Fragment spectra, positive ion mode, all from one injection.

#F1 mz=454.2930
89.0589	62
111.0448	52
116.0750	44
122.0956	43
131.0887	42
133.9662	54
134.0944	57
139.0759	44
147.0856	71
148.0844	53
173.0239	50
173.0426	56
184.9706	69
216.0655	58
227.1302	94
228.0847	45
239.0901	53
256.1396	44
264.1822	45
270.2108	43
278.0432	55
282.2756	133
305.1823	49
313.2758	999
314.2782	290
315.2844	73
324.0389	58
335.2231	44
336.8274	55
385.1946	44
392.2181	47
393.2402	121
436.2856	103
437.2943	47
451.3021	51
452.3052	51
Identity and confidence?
Level 3: LPE 16:0 | C21H44NO7P | [M+H]+. Retention 307 s.
Annotated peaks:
m/z 393.2402 C19H38O6P+ (C2H7NO lost)
m/z 335.2231 C20H31O4+ (CH14NO3P lost)
m/z 313.2758 C19H37O3+ (C2H8NO4P lost)
m/z 139.0759 C8H11O2+
m/z 111.0448 C6H7O2+
m/z 89.0589 C4H9O2+

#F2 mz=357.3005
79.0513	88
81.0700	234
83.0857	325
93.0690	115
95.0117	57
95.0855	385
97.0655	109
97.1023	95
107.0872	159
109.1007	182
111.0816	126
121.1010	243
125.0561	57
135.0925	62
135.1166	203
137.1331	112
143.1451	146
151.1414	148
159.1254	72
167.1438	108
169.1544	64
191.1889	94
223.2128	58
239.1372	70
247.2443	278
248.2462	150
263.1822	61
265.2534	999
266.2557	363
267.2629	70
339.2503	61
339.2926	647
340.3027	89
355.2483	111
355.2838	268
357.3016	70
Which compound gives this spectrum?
C21H41O4+; most likely C21H40O4 as [M+H]+. No structure assigned. Class: Glycerolipids. Retention 407 s.
Annotated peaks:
m/z 357.3016 C21H41O4+ (precursor)
m/z 265.2534 C18H33O+ (C3H8O3 lost)
m/z 167.1438 C11H19O+ (C10H22O3 lost)
m/z 137.1331 C10H17+
m/z 135.1166 C10H15+
m/z 121.1010 C9H13+
m/z 111.0816 C7H11O+
m/z 109.1007 C8H13+
m/z 97.1023 C7H13+
m/z 97.0655 C6H9O+
m/z 95.0855 C7H11+
m/z 83.0857 C6H11+
m/z 81.0700 C6H9+

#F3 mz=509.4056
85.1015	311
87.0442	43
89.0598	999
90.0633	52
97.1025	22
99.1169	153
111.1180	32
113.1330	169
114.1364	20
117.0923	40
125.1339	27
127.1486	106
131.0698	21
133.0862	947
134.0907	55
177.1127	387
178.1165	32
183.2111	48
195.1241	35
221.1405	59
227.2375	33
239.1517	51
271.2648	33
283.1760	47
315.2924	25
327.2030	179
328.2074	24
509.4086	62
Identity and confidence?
C27H57O8+; most likely C27H56O8 as [M+H]+. No structure assigned. Class: Organooxygen compounds. Retention 366 s.
Annotated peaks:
m/z 509.4086 C27H57O8+ (precursor)
m/z 327.2030 C14H31O8+ (C13H26 lost)
m/z 283.1760 C12H27O7+
m/z 183.2111 C13H27+
m/z 127.1486 C9H19+
m/z 113.1330 C8H17+
m/z 99.1169 C7H15+
m/z 87.0442 C4H7O2+
m/z 85.1015 C6H13+
Structure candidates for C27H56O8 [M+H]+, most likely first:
CCCCCCCCCCCCCOCCOCCOCCOCCOCCOCCOCCO: 13%
CC(C)CCCCCCCCCCOCCOCCOCCOCCOCCOCCOCCO: 9%
not listed: 78%

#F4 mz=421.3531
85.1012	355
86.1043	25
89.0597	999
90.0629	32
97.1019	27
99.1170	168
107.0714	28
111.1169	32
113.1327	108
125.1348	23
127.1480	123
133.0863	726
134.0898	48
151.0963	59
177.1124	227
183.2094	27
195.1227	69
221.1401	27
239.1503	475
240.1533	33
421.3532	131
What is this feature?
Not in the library, but it fragments like Laureth-5 (CCCCCCCCCCCCOCCOCCOCCOCCOCCO) offset by +14.0157 = +CH2. Likely C23H48O6, observed as [M+H]+. Suggests one more CH2 (methylated form or homolog). The scaffold is a hypothesis. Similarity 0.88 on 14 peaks. Retention 367 s.
Annotated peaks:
m/z 421.3532 C23H49O6+ (precursor)
m/z 239.1503 C10H23O6+ (C13H26 lost)
m/z 195.1227 C8H19O5+
m/z 151.0963 C6H15O4+
m/z 127.1480 C9H19+
m/z 113.1327 C8H17+
m/z 111.1169 C8H15+
m/z 99.1170 C7H15+
m/z 97.1019 C7H13+
m/z 85.1012 C6H13+

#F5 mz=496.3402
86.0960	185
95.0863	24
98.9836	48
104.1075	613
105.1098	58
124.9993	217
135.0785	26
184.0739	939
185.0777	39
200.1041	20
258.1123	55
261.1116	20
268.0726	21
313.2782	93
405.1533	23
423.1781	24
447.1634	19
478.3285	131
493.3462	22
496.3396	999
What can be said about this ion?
Fragments are those of a lysophosphatidylcholine. Mass fits LPC 16:0, C24H50NO7P, as [M+H]+. The spectrum gives chain length, not branching or attachment site. Retention 312 s.
Annotated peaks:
m/z 496.3396 C24H51NO7P+ (precursor)
m/z 478.3285 C24H49NO6P+ (H2O lost)
m/z 184.0739 C5H15NO4P+
m/z 124.9993 C2H6O4P+
m/z 104.1075 C5H14NO+
m/z 98.9836 H4O4P+
m/z 86.0960 C5H12N+

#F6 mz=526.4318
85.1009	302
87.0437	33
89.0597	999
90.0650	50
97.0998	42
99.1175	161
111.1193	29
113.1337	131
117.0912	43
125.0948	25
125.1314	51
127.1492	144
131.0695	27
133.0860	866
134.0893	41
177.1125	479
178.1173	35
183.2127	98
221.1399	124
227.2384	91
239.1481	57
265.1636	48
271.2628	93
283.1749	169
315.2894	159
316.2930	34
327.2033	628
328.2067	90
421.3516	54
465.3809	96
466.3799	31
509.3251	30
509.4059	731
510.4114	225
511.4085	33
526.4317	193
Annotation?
C27H60NO8+; most likely C27H56O8 as [M+NH4]+. No structure assigned. Class: Organooxygen compounds. Retention 366 s.
Annotated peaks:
m/z 526.4317 C27H60NO8+ (precursor)
m/z 509.4059 C27H57O8+ (NH3 lost)
m/z 465.3809 C25H53O7+ (C2H7NO lost)
m/z 421.3516 C23H49O6+ (C4H11NO2 lost)
m/z 327.2033 C14H31O8+ (C13H29N lost)
m/z 283.1749 C12H27O7+
m/z 271.2628 C17H35O2+
m/z 227.2384 C15H31O+
m/z 127.1492 C9H19+
m/z 117.0912 C6H13O2+
m/z 99.1175 C7H15+
m/z 85.1009 C6H13+
Structure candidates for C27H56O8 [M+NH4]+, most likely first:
CCCCCCCCCCCCCOCCOCCOCCOCCOCCOCCOCCO: 23%
CC(C)CCCCCCCCCCOCCOCCOCCOCCOCCOCCOCCO: 16%
not listed: 61%

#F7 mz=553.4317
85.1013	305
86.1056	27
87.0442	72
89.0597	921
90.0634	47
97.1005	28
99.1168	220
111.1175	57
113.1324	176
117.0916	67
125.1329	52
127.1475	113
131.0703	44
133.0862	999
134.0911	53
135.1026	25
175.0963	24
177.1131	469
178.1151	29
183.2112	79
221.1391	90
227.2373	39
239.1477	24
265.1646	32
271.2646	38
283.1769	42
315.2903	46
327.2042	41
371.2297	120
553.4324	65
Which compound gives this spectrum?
C29H61O9+; most likely C29H60O9 as [M+H]+. No structure assigned. Class: Organooxygen compounds. Retention 361 s.
Annotated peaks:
m/z 553.4324 C29H61O9+ (precursor)
m/z 371.2297 C16H35O9+ (C13H26 lost)
m/z 315.2903 C19H39O3+
m/z 283.1769 C12H27O7+
m/z 221.1391 C10H21O5+
m/z 183.2112 C13H27+
m/z 177.1131 C8H17O4+
m/z 133.0862 C6H13O3+
m/z 131.0703 C6H11O3+
m/z 127.1475 C9H19+
m/z 125.1329 C9H17+
m/z 117.0916 C6H13O2+
m/z 113.1324 C8H17+
m/z 111.1175 C8H15+
m/z 99.1168 C7H15+
m/z 89.0597 C4H9O2+
m/z 87.0442 C4H7O2+
m/z 85.1013 C6H13+
Structure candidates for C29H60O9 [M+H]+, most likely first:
CCCCCCCCCCCCCOCCOCCOCCOCCOCCOCCOCCOCCO: 36%
CC(C)CCCCCCCCCCOCCOCCOCCOCCOCCOCCOCCOCCO: 5%
not listed: 59%

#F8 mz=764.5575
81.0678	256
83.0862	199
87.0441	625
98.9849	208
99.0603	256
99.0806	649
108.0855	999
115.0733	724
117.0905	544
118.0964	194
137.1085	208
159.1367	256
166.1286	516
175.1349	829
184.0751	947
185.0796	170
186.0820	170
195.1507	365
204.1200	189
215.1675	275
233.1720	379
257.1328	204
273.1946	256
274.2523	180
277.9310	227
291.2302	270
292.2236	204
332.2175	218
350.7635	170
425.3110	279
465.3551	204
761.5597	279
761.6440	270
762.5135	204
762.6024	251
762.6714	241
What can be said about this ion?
[M+H]+ of PC O-36:6, C44H78NO7P (rule-based lipid annotation). Only the total of carbons and double bonds is known. Retention 506 s.
Annotated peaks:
m/z 274.2523 C19H32N+
m/z 257.1328 C20H17+
m/z 215.1675 C15H21N+•
m/z 184.0751 C12H10NO+
m/z 117.0905 C6H13O2+
m/z 99.0806 C6H11O+
m/z 98.9849 H4O4P+
m/z 87.0441 C4H7O2+
m/z 83.0862 C6H11+

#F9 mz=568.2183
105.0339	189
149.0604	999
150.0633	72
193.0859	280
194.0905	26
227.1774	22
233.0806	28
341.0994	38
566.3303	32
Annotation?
C30H34NO10+; most likely C30H30O10 as [M+NH4]+. No structure assigned. Retention 324 s.
Annotated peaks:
m/z 193.0859 C11H13O3+
m/z 149.0604 C9H9O2+
m/z 105.0339 C7H5O+
Structure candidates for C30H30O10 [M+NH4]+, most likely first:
O=C(OCCOCCOC(=O)c1ccccc1C(=O)OCCOCCOC(=O)c1ccccc1)c1ccccc1 (in silico): 19%
not listed: 81%

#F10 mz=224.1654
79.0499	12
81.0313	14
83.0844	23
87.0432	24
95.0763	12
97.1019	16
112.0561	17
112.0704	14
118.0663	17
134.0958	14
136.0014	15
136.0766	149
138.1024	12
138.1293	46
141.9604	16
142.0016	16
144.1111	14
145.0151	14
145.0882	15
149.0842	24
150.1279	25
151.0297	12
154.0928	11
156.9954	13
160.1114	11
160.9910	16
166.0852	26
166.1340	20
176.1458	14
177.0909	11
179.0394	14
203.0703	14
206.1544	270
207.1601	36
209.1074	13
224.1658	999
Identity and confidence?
The ion is C13H22NO2+. Retention 269 s.
Annotated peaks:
m/z 224.1658 C13H22NO2+ (precursor)
m/z 206.1544 C13H20NO+ (H2O lost)
m/z 160.1114 C11H14N+ (C2H8O2 lost)
m/z 150.1279 C10H16N+ (C3H6O2 lost)
m/z 136.0766 C8H10NO+ (C5H12O lost)
m/z 134.0958 C9H12N+ (C4H10O2 lost)
m/z 118.0663 C8H8N+ (C5H14O2 lost)
m/z 97.1019 C7H13+ (C6H9NO2 lost)

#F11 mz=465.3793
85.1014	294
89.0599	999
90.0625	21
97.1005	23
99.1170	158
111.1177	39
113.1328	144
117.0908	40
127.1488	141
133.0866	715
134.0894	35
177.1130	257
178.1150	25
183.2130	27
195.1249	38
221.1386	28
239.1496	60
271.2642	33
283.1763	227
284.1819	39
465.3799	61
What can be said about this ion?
C25H53O7+; most likely C25H52O7 as [M+H]+. No structure assigned. Class: Organooxygen compounds. Retention 365 s.
Annotated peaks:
m/z 465.3799 C25H53O7+ (precursor)
m/z 283.1763 C12H27O7+ (C13H26 lost)
m/z 239.1496 C10H23O6+
m/z 127.1488 C9H19+
m/z 117.0908 C6H13O2+
m/z 113.1328 C8H17+
m/z 99.1170 C7H15+
m/z 85.1014 C6H13+
Structure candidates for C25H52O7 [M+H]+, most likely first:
CCCCCCCCCCCCCOCCOCCOCCOCCOCCOCCO: 30%
CC(C)CCCCCCCCCCOCCOCCOCCOCCOCCOCCO: 5%
not listed: 65%

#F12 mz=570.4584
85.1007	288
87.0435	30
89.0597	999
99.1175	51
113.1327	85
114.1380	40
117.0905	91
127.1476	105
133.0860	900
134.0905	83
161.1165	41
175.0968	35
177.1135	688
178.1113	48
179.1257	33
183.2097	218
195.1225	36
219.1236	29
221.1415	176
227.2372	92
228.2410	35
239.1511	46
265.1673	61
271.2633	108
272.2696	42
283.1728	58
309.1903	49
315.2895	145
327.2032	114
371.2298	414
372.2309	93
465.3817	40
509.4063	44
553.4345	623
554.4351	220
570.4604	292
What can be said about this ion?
C29H64NO9+; most likely C29H60O9 as [M+NH4]+. No structure assigned. Class: Organooxygen compounds. Retention 372 s.
Annotated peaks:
m/z 570.4604 C29H64NO9+ (precursor)
m/z 553.4345 C29H61O9+ (NH3 lost)
m/z 509.4063 C27H57O8+ (C2H7NO lost)
m/z 371.2298 C16H35O9+ (C13H29N lost)
m/z 327.2032 C14H31O8+
m/z 309.1903 C14H29O7+
m/z 271.2633 C17H35O2+
m/z 227.2372 C15H31O+
m/z 221.1415 C13H19NO2+•
m/z 177.1135 C8H17O4+
m/z 133.0860 C6H13O3+
m/z 127.1476 C9H19+
m/z 117.0905 C6H13O2+
m/z 113.1327 C8H17+
m/z 99.1175 C7H15+
m/z 89.0597 C4H9O2+
m/z 85.1007 C6H13+
Structure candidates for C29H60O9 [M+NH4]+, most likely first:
CCCCCCCCCCCCCOCCOCCOCCOCCOCCOCCOCCOCCO: 28%
CC(C)CCCCCCCCCCOCCOCCOCCOCCOCCOCCOCCOCCO: 10%
not listed: 62%

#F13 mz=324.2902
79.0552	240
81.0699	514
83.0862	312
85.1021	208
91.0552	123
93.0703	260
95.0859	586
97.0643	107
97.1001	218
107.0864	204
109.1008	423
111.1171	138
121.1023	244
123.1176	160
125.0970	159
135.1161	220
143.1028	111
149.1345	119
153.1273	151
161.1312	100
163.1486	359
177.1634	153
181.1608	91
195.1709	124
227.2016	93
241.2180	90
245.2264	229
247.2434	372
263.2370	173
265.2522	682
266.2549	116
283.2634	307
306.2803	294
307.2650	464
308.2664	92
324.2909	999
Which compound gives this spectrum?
The ion is C20H38NO2+. Retention 356 s.
Annotated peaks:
m/z 324.2909 C20H38NO2+ (precursor)
m/z 307.2650 C20H35O2+ (NH3 lost)
m/z 306.2803 C20H36NO+ (H2O lost)
m/z 283.2634 C18H35O2+ (C2H3N lost)
m/z 265.2522 C18H33O+ (C2H5NO lost)
m/z 263.2370 C18H31O+ (C2H7NO lost)
m/z 247.2434 C18H31+ (C2H7NO2 lost)
m/z 245.2264 C18H29+ (C2H9NO2 lost)
m/z 227.2016 C14H27O2+ (C6H11N lost)
m/z 177.1634 C13H21+ (C7H17NO2 lost)
m/z 163.1486 C12H19+ (C8H19NO2 lost)
m/z 153.1273 C10H17O+ (C10H21NO lost)
m/z 135.1161 C10H15+ (C10H23NO2 lost)
m/z 125.0970 C8H13O+ (C12H25NO lost)
m/z 123.1176 C9H15+
m/z 121.1023 C9H13+
m/z 111.1171 C8H15+
m/z 109.1008 C8H13+
m/z 107.0864 C8H11+
m/z 97.0643 C6H9O+
m/z 95.0859 C7H11+
m/z 93.0703 C7H9+
m/z 91.0552 C7H7+
m/z 85.1021 C6H13+
m/z 83.0862 C6H11+
m/z 81.0699 C6H9+
m/z 79.0552 C6H7+

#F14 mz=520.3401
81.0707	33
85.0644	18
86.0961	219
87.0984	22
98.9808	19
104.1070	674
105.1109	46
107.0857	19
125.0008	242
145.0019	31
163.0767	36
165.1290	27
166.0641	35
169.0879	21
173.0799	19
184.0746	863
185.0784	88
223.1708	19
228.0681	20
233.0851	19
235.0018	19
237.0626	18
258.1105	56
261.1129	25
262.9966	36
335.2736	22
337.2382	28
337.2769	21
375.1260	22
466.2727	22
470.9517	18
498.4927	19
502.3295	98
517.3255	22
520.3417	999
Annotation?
lysophosphatidylcholine; LPC 18:2; C26H50NO7P; [M+H]+. The chain is known only by its carbons and double bonds. Retention 299 s.
Annotated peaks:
m/z 520.3417 C26H51NO7P+ (precursor)
m/z 502.3295 C26H49NO6P+ (H2O lost)
m/z 258.1105 C8H21NO6P+
m/z 184.0746 C5H15NO4P+
m/z 163.0767 C10H11O2+
m/z 125.0008 C2H6O4P+
m/z 104.1070 C5H14NO+
m/z 86.0961 C5H12N+

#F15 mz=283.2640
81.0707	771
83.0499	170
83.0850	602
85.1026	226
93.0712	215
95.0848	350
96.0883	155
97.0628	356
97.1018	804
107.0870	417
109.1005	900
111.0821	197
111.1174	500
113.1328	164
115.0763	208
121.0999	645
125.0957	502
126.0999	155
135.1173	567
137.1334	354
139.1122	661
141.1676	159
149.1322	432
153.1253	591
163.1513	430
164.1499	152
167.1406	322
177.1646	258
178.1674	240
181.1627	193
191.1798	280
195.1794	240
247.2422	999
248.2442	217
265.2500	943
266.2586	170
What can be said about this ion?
The ion is C18H35O2+. May be an in-source fragment. Retention 442 s.
Annotated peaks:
m/z 247.2422 C18H31+ (2 H2O lost)
m/z 149.1322 C11H17+ (C7H18O2 lost)
m/z 139.1122 C9H15O+ (C9H20O lost)
m/z 137.1334 C10H17+ (C8H18O2 lost)
m/z 135.1173 C10H15+ (C8H20O2 lost)
m/z 125.0957 C8H13O+ (C10H22O lost)
m/z 115.0763 C6H11O2+ (C12H24 lost)
m/z 113.1328 C8H17+ (C10H18O2 lost)
m/z 111.1174 C8H15+ (C10H20O2 lost)
m/z 109.1005 C8H13+ (C10H22O2 lost)
m/z 97.1018 C7H13+ (C11H22O2 lost)
m/z 95.0848 C7H11+ (C11H24O2 lost)
m/z 83.0850 C6H11+
m/z 83.0499 C5H7O+
m/z 81.0707 C6H9+

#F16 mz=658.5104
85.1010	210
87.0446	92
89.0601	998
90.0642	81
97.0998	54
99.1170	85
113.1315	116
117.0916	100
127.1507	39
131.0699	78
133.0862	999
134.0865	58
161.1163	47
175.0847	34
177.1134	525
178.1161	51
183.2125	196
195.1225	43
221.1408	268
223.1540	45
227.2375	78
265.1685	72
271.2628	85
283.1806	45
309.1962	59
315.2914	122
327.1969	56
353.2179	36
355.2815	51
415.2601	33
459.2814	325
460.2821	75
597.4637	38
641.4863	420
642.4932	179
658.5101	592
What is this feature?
The ion is C33H72NO11+. Class: Organooxygen compounds. Retention 377 s.
Annotated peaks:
m/z 658.5101 C33H72NO11+ (precursor)
m/z 641.4863 C33H69O11+ (NH3 lost)
m/z 459.2814 C20H43O11+ (C13H29N lost)
m/z 327.1969 C21H27O3+
m/z 315.2914 C19H39O3+
m/z 271.2628 C17H35O2+
m/z 227.2375 C15H31O+
m/z 223.1540 C10H23O5+
m/z 221.1408 C13H19NO2+•
m/z 195.1225 C8H19O5+
m/z 177.1134 C8H17O4+
m/z 133.0862 C6H13O3+
m/z 131.0699 C6H11O3+
m/z 117.0916 C6H13O2+
m/z 99.1170 C7H15+
m/z 89.0601 C4H9O2+
m/z 87.0446 C4H7O2+
m/z 85.1010 C6H13+

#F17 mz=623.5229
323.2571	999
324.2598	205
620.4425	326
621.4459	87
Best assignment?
The ion is C36H72NaO6+. Class: Fatty Acyls. Retention 355 s.

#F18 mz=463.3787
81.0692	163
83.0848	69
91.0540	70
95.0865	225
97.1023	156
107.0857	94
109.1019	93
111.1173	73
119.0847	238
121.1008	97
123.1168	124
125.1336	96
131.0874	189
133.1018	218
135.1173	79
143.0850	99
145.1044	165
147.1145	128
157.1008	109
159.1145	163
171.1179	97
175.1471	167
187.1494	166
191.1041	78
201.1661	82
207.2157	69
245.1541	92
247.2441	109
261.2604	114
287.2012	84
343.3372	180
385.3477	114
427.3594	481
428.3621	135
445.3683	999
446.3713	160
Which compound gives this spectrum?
The ion is C29H51O4+. Retention 451 s.
Annotated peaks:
m/z 445.3683 C29H49O3+ (H2O lost)
m/z 427.3594 C29H47O2+ (2 H2O lost)
m/z 385.3477 C27H45O+ (C2H6O3 lost)
m/z 343.3372 C25H43+ (C4H8O4 lost)
m/z 245.1541 C16H21O2+
m/z 187.1494 C14H19+
m/z 171.1179 C13H15+
m/z 157.1008 C12H13+
m/z 143.0850 C11H11+
m/z 135.1173 C10H15+
m/z 133.1018 C10H13+
m/z 125.1336 C9H17+
m/z 123.1168 C9H15+
m/z 121.1008 C9H13+
m/z 111.1173 C8H15+
m/z 109.1019 C8H13+
m/z 107.0857 C8H11+
m/z 97.1023 C7H13+
m/z 95.0865 C7H11+
m/z 91.0540 C7H7+
m/z 83.0848 C6H11+
m/z 81.0692 C6H9+

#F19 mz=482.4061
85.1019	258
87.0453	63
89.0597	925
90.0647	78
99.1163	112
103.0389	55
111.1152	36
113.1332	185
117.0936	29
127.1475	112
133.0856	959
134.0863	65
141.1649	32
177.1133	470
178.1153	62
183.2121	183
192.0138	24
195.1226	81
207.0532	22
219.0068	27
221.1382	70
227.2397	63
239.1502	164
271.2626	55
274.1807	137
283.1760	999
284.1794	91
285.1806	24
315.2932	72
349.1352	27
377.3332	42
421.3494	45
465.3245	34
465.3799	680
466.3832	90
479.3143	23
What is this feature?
C25H56NO7+; most likely C25H52O7 as [M+NH4]+. No structure assigned. Class: Organooxygen compounds. Retention 374 s.
Annotated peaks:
m/z 465.3799 C25H53O7+ (NH3 lost)
m/z 283.1760 C12H27O7+ (C13H29N lost)
m/z 239.1502 C10H23O6+
m/z 195.1226 C8H19O5+
m/z 183.2121 C13H27+
m/z 127.1475 C9H19+
m/z 113.1332 C8H17+
m/z 103.0389 C4H7O3+
m/z 99.1163 C7H15+
m/z 85.1019 C6H13+
Structure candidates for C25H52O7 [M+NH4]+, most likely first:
CCCCCCCCCCCCCOCCOCCOCCOCCOCCOCCO: 30%
CC(C)CCCCCCCCCCOCCOCCOCCOCCOCCOCCO: 9%
not listed: 61%

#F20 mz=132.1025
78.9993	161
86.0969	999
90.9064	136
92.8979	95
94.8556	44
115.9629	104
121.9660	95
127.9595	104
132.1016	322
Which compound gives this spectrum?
C6H14NO2+; most likely C6H13NO2 as [M+H]+. No structure assigned. Class: Carboxylic acids and derivatives. Retention 411 s.
Annotated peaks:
m/z 132.1016 C6H14NO2+ (precursor)
m/z 86.0969 C5H12N+ (CH2O2 lost)
Structure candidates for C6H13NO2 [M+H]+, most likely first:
Leucine, CC(C)CC(N)C(=O)O: 49%
Isoleucine, CCC(C)C(N)C(=O)O: 7%
not listed: 44%

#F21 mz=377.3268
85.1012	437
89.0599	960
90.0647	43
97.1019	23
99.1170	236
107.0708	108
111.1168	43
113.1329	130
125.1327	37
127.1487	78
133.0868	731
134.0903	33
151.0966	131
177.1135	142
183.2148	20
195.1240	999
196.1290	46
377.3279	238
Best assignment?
C21H45O5+; most likely C21H44O5 as [M+H]+. No structure assigned. Class: Organooxygen compounds. Retention 366 s.
Annotated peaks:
m/z 377.3279 C21H45O5+ (precursor)
m/z 195.1240 C8H19O5+ (C13H26 lost)
m/z 151.0966 C6H15O4+
m/z 127.1487 C9H19+
m/z 113.1329 C8H17+
m/z 111.1168 C8H15+
m/z 107.0708 C4H11O3+
m/z 99.1170 C7H15+
m/z 85.1012 C6H13+
Structure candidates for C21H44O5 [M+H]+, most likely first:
2-[2-[2-(2-tridecoxyethoxy)ethoxy]ethoxy]ethanol, CCCCCCCCCCCCCOCCOCCOCCOCCO: 43%
2-[2-[2-[2-(11-methyldodecoxy)ethoxy]ethoxy]ethoxy]ethanol, CC(C)CCCCCCCCCCOCCOCCOCCOCCO: 5%
not listed: 52%

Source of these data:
Species: Homo sapiens
MS platform: maXis
Clinical group: born by C-section
Material: stool
Treatment: antibiotic use within <6 months
Extract: 90% EtOH
Title: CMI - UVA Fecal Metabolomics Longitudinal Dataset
